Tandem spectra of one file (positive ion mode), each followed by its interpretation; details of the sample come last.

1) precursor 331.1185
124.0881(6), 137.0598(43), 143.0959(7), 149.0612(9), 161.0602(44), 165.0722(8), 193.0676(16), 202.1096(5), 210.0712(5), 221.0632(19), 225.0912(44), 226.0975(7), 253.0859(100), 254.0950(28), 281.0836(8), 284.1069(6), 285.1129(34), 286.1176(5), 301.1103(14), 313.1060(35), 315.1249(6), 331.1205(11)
C18H19O6+; most likely C18H18O6 as [M+H]+. No structure assigned. Retention time: 189 s.
Peak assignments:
331.1205: precursor
313.1060: C18H17O5+
285.1129: C17H17O4+
254.0950: C16H14O3+•
253.0859: C16H13O3+
225.0912: C15H13O2+
161.0602: C10H9O2+
137.0598: C8H9O2+
Ranked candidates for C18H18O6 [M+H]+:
0.34 Ficusal, COc1cc(C2Oc3c(OC)cc(C=O)cc3C2CO)ccc1O
0.05 COc1cc(O)cc(C2Oc3c(OC)cc(C=O)cc3C2CO)c1
0.05 3,4-bis(4-hydroxy-3-methoxyphenyl)oxolan-2-one, COc1cc(C2COC(=O)C2c2ccc(O)c(OC)c2)ccc1O
0.56 other

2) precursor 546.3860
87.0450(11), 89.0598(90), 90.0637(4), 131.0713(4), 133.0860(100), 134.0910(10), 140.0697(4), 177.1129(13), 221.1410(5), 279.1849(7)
C25H56NO11+; most likely C25H52O11 as [M+NH4]+. No structure assigned. Likely class: Organooxygen compounds. Retention time: 193 s.
Peak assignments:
177.1129: C8H17O4+
133.0860: C6H13O3+
131.0713: C6H11O3+
89.0598: C4H9O2+
87.0450: C4H7O2+
Ranked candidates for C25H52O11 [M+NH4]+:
0.11 CC(CO)OCC(C)OCC(C)OCC(C)OCC(C)OCCOCCOCCOCCOCCO (in silico)
0.05 CC(O)COC(C)COC(C)COC(C)COC(C)COCCOCCOCCOCCOCCO (in silico)
0.84 other

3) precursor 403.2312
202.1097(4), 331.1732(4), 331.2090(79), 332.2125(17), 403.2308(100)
C18H36NaO8+; most likely C18H36O8 as [M+Na]+. No structure assigned. Retention time: 194 s.
Peak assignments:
403.2308: precursor
331.2090: C15H32NaO6+
Ranked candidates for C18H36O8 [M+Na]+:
0.24 CCC(C)COCCOCCOCCOCCOCCOCCC(=O)O
0.23 CC(O)COC(C)COC(C)COC(C)COC(C)COCCC(=O)O
0.04 CCCCCOCCOCCOCCOCCOCCOCCC(=O)O
0.49 other

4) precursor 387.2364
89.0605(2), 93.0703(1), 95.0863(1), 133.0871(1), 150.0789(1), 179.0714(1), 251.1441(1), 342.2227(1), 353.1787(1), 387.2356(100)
C18H36NaO7+; most likely C18H36O7 as [M+Na]+. No structure assigned. Another ion of the same compound would help confirm this. Retention time: 195 s.
Peak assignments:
387.2356: precursor
179.0714: C10H11O3+
133.0871: C6H13O3+
95.0863: C7H11+
93.0703: C7H9+
89.0605: C4H9O2+

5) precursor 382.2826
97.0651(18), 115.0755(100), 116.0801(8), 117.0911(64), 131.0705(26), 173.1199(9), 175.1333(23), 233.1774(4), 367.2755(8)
C18H40NO7+; most likely C18H36O7 as [M+NH4]+. No structure assigned. Likely class: Organooxygen compounds. Retention time: 195 s.
Peak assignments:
175.1333: C9H19O3+
131.0705: C6H11O3+
117.0911: C6H13O2+
115.0755: C6H11O2+
97.0651: C6H9O+
Ranked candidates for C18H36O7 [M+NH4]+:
0.07 CC(O)COC(C)COC(C)COC(C)COC(C)COCC1CO1 (in silico)
0.04 CC(O)COC(C)COCC(C)OCC(C)OCC1COC(C)(C)O1
0.03 CC(=O)COCC(C)OCC(C)OCC(C)OCC(C)OCC(C)O (in silico)
0.86 other

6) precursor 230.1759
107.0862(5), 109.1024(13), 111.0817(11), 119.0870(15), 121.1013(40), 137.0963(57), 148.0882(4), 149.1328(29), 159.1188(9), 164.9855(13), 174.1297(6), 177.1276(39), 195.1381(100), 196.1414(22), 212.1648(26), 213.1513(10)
Ion formula C12H24NO3+; adduct and structure open. Likely class: Lactones. Retention time: 202 s.
Peak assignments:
212.1648: C12H22NO2+
195.1381: C12H19O2+
177.1276: C12H17O+
149.1328: C11H17+
137.0963: C9H13O+
121.1013: C9H13+
107.0862: C8H11+

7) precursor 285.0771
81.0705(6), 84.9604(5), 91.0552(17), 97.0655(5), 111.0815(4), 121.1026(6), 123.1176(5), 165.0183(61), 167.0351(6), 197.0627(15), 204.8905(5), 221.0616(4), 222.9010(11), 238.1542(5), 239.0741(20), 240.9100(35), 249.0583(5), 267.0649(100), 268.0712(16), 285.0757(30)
Ion formula C16H13O5+; adduct and structure open. Retention time: 209 s.
Peak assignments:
285.0757: precursor
267.0649: C16H11O4+
167.0351: C8H7O4+
165.0183: C8H5O4+
91.0552: C7H7+

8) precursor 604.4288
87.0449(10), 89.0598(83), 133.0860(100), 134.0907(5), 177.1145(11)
C28H62NO12+; most likely C28H58O12 as [M+NH4]+. No structure assigned. Retention time: 210 s.
Peak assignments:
177.1145: C11H15NO+•
133.0860: C6H13O3+
89.0598: C4H9O2+
87.0449: C4H7O2+
Ranked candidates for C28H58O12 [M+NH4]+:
0.09 CC(CO)OCC(C)OCC(C)OCC(C)OCC(C)OCC(C)OCCOCCOCCOCCOCCO (in silico)
0.04 CC(O)COC(C)COC(C)COC(C)COC(C)COC(C)COCCOCCOCCOCCOCCO (in silico)
0.87 other

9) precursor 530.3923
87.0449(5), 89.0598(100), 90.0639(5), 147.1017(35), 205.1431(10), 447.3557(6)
C25H56NO10+; most likely C25H52O10 as [M+NH4]+. No structure assigned. Retention time: 218 s.
Peak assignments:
205.1431: C10H21O4+
147.1017: C7H15O3+
89.0598: C4H9O2+
87.0449: C4H7O2+
Ranked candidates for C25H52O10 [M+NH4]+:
0.08 CC(CO)OCC(C)OCC(C)OCC(C)OCC(C)OCC(C)OCC(C)OCCOCCO (in silico)
0.03 COCC(O)COC(C)COC(C)COC(C)COC(C)COC(C)COC(C)COC(C)CO
0.89 other

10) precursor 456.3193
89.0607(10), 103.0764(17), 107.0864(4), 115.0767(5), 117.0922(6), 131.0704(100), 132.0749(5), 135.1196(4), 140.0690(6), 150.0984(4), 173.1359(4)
C21H46NO9+; most likely C21H42O9 as [M+NH4]+. No structure assigned. Retention time: 220 s.
Peak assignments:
131.0704: C6H11O3+
107.0864: C8H11+
103.0764: C5H11O2+
89.0607: C4H9O2+
Ranked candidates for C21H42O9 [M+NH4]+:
0.19 CC(O)COC(C)COC(C)COC(C)COC(C)COC(C)COC(C)C(=O)O (in silico)
0.08 CC(O)COC(C)COC(C)COC(C)COC(C)COC(C)COCCC(=O)O
0.73 other

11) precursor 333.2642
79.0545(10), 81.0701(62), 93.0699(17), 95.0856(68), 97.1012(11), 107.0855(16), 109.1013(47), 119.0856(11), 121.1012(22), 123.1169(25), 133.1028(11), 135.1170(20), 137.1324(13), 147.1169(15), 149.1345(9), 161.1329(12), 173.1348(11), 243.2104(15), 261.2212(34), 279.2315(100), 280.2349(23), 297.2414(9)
C18H37O5+; most likely C18H36O5 as [M+H]+. No structure assigned. Retention time: 223 s.
Peak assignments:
297.2414: C18H33O3+
279.2315: C18H31O2+
261.2212: C18H29O+
243.2104: C18H27+
161.1329: C12H17+
147.1169: C11H15+
137.1324: C10H17+
135.1170: C10H15+
123.1169: C9H15+
121.1012: C9H13+
119.0856: C9H11+
109.1013: C8H13+
107.0855: C8H11+
97.1012: C7H13+
95.0856: C7H11+
93.0699: C7H9+
81.0701: C6H9+
79.0545: C6H7+

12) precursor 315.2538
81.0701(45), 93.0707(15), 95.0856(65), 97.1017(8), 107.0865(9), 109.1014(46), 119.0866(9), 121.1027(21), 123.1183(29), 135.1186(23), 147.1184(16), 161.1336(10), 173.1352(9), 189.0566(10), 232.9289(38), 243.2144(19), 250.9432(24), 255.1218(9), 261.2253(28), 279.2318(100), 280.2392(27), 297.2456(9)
Ion formula C18H35O4+; adduct and structure open. Retention time: 224 s.
Peak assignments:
279.2318: C18H31O2+
161.1336: C12H17+
119.0866: C9H11+
109.1014: C8H13+
107.0865: C8H11+
97.1017: C7H13+
95.0856: C7H11+
93.0707: C7H9+
81.0701: C6H9+

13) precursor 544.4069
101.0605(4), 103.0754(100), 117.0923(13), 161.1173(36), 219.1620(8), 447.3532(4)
C26H58NO10+; most likely C26H54O10 as [M+NH4]+. No structure assigned. Retention time: 233 s.
Peak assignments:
161.1173: C8H17O3+
103.0754: C5H11O2+
101.0605: C5H9O2+
Ranked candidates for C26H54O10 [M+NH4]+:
0.13 CC(O)COC(C)COC(C)COC(C)COC(C)COC(C)COC(C)COC(C)COCCO (in silico)
0.08 CC(CO)OCC(C)OCC(C)OCC(C)OCC(C)OCC(C)OCC(C)OCC(C)OCCO (in silico)
0.79 other

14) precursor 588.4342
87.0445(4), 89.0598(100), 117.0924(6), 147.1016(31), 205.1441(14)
C28H62NO11+; most likely C28H58O11 as [M+NH4]+. No structure assigned. Retention time: 235 s.
Peak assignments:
205.1441: C10H21O4+
147.1016: C7H15O3+
89.0598: C4H9O2+
87.0445: C4H7O2+
Ranked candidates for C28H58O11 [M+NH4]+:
0.19 CC(CO)OCC(C)OCC(C)OCC(C)OCC(C)OCC(C)OCC(C)OCC(C)OCCOCCO (in silico)
0.03 CC(O)COC(C)COC(C)COC(C)COC(C)COC(C)COC(C)COC(C)COCCOCCO (in silico)
0.78 other

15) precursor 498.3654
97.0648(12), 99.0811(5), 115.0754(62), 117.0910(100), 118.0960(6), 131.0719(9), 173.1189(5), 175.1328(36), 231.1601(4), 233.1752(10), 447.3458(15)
C24H52NO9+; most likely C24H48O9 as [M+NH4]+. No structure assigned. Retention time: 237 s.
Peak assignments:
233.1752: C12H25O4+
231.1601: C12H23O4+
175.1328: C9H19O3+
117.0910: C6H13O2+
115.0754: C6H11O2+
99.0811: C6H11O+
97.0648: C6H9O+

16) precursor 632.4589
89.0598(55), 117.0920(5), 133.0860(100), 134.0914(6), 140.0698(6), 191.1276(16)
C30H66NO12+; most likely C30H62O12 as [M+NH4]+. No structure assigned. Likely class: Organooxygen compounds. Retention time: 238 s.
Peak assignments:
191.1276: C9H19O4+
133.0860: C6H13O3+
117.0920: C6H13O2+
89.0598: C4H9O2+
Ranked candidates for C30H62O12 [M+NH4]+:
0.10 CC(CO)OCC(C)OCC(C)OCC(C)OCC(C)OCC(C)OCC(C)OCC(C)OCCOCCOCCO (in silico)
0.90 other

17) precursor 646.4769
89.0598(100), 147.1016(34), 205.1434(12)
C31H68NO12+; most likely C31H64O12 as [M+NH4]+. No structure assigned. Retention time: 252 s.
Peak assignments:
205.1434: C10H21O4+
147.1016: C7H15O3+
89.0598: C4H9O2+
Ranked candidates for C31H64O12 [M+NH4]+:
0.13 CC(CO)OCC(C)OCC(C)OCC(C)OCC(C)OCC(C)OCC(C)OCC(C)OCC(C)OCCOCCO (in silico)
0.06 COCC(O)COC(C)COC(C)COC(C)COC(C)COC(C)COC(C)COC(C)COC(C)COC(C)CO
0.03 CC(O)COC(C)COC(C)COC(C)COC(C)COC(C)COC(C)COC(C)COC(C)COCCOCCO (in silico)
0.78 other

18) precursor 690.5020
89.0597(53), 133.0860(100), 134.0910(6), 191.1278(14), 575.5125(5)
C33H72NO13+; most likely C33H68O13 as [M+NH4]+. No structure assigned. Retention time: 253 s.
Peak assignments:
191.1278: C9H19O4+
133.0860: C6H13O3+
89.0597: C4H9O2+

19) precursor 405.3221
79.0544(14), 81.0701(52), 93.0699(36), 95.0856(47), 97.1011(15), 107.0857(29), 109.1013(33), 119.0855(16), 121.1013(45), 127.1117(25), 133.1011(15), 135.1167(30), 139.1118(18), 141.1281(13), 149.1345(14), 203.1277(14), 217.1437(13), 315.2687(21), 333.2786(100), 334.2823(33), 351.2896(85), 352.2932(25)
C22H45O6+; most likely C22H44O6 as [M+H]+. No structure assigned. Retention time: 257 s.
Peak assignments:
351.2896: C22H39O3+
333.2786: C22H37O2+
315.2687: C22H35O+
217.1437: C11H21O4+
203.1277: C10H19O4+
141.1281: C9H17O+
139.1118: C9H15O+
135.1167: C10H15+
133.1011: C10H13+
127.1117: C8H15O+
121.1013: C9H13+
119.0855: C9H11+
109.1013: C8H13+
107.0857: C8H11+
97.1011: C7H13+
95.0856: C7H11+
93.0699: C7H9+
81.0701: C6H9+
79.0544: C6H7+
Ranked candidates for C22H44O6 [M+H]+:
0.07 CCCCCCCC(O)C(O)CCC(O)C(O)CCCCCCCCC(=O)O (in silico)
0.07 3,5,10,14,15-pentahydroxy-12,16-dimethylicosan-2-one, CCCCC(C)C(O)C(O)CC(C)CC(O)CCCCC(O)CC(O)C(C)=O
0.07 9,10,12,13-tetrahydroxydocosanoic acid, CCCCCCCCCC(O)C(O)CC(O)C(O)CCCCCCCC(=O)O
0.79 other

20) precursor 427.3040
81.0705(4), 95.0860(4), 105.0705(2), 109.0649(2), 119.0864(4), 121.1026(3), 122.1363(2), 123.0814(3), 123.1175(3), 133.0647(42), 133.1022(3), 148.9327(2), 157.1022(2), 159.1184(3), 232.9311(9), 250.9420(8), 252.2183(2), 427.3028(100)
C22H44NaO6+; most likely C22H44O6 as [M+Na]+. No structure assigned. Another ion of the same compound would help confirm this. Retention time: 257 s.
Peak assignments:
427.3028: precursor
157.1022: C12H13+
133.1022: C10H13+
133.0647: C9H9O+
123.1175: C9H15+
123.0814: C8H11O+
119.0864: C9H11+
109.0649: C7H9O+
105.0705: C8H9+
95.0860: C7H11+
81.0705: C6H9+

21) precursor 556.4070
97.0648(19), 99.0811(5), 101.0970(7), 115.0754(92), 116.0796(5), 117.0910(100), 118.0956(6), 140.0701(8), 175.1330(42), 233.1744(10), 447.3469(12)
C27H58NO10+; most likely C27H54O10 as [M+NH4]+. No structure assigned. Retention time: 258 s.
Peak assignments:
233.1744: C12H25O4+
175.1330: C9H19O3+
117.0910: C6H13O2+
115.0754: C6H11O2+
101.0970: C6H13O+
99.0811: C6H11O+
97.0648: C6H9O+

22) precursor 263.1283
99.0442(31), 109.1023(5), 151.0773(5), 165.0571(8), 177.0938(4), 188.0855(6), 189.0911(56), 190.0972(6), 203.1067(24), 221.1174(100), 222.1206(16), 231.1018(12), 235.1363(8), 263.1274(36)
Ion formula C15H19O4+; adduct and structure open. Retention time: 259 s.
Peak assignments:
263.1274: precursor
231.1018: C14H15O3+
221.1174: C13H17O3+
203.1067: C13H15O2+
189.0911: C12H13O2+
109.1023: C8H13+
99.0442: C5H7O2+

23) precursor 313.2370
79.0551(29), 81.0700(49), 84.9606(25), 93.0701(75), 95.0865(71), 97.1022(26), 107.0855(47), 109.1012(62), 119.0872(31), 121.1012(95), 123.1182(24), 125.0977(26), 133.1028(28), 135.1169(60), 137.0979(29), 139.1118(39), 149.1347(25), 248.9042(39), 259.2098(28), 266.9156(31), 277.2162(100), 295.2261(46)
Ion formula C18H33O4+; adduct and structure open. Retention time: 265 s.
Peak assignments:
295.2261: C18H31O3+
277.2162: C18H29O2+
139.1118: C9H15O+
135.1169: C10H15+
121.1012: C9H13+
109.1012: C8H13+
107.0855: C8H11+
97.1022: C7H13+
95.0865: C7H11+
93.0701: C7H9+
81.0700: C6H9+
79.0551: C6H7+

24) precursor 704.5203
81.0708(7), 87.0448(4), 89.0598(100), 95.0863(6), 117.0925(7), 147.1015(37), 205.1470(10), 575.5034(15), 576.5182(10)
C34H74NO13+; most likely C34H70O13 as [M+NH4]+. No structure assigned. Retention time: 268 s.
Peak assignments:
205.1470: C13H19NO+•
147.1015: C7H15O3+
95.0863: C7H11+
89.0598: C4H9O2+
87.0448: C4H7O2+
81.0708: C6H9+

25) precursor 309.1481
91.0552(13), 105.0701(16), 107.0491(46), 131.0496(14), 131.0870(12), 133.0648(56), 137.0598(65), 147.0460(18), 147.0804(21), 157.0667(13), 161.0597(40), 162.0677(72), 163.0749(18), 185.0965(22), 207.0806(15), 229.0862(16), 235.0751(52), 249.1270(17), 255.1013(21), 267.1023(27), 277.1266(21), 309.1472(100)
Ion formula C20H21O3+; adduct and structure open. Retention time: 269 s.
Peak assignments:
309.1472: precursor
267.1023: C17H15O3+
255.1013: C16H15O3+
249.1270: C18H17O+
235.0751: C16H11O2+
229.0862: C14H13O3+
207.0806: C15H11O+
185.0965: C13H13O+
163.0749: C10H11O2+
162.0677: C10H10O2+•
161.0597: C10H9O2+
147.0804: C10H11O+
137.0598: C8H9O2+
133.0648: C9H9O+
131.0496: C9H7O+
107.0491: C7H7O+
105.0701: C8H9+
91.0552: C7H7+

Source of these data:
Sample origin: Zea mays with Bacillus subtilis
Instrument: Q-Exactive
Study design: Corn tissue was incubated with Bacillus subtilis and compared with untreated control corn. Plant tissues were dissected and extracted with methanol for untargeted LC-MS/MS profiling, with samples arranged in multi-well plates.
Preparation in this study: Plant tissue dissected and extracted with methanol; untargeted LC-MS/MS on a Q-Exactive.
Extract: methanol
Treatment: Bacillus subtilis inoculation
Material: corn plant tissue
Project: Corn-Bacillus Interaction V
